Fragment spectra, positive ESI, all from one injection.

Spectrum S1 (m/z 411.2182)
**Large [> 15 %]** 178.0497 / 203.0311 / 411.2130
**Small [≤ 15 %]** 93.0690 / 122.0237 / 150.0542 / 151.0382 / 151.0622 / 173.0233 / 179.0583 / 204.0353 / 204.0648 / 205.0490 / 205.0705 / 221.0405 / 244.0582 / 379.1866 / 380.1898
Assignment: Likely formula C23H32O5 ([M+Na]+, ion C23H32NaO5+). (p = 0.92). Observed at 7.5 min.

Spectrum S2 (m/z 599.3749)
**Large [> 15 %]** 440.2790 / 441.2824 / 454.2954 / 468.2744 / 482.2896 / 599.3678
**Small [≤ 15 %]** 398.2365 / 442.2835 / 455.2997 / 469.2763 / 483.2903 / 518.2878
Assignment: Likely formula C34H50N2O7 ([M+H]+, ion C34H51N2O7+). Likely class: Carboxylic acids and derivatives. (p = 0.98). Observed at 7.4 min.

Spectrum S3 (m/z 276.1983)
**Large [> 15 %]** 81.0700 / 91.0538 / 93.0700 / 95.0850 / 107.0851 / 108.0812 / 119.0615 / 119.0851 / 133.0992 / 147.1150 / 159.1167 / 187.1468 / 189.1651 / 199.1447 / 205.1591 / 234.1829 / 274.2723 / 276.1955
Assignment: Composition C17H26NO2+; not identified further. (p = 0.93). Observed at 7.5 min.

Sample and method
Source: Stachybotrys
Instrument: Xevo G2 Q-Tof
Treatment: alanine
Dataset: Stachybotrys at
Tags: spirolactans
Accession: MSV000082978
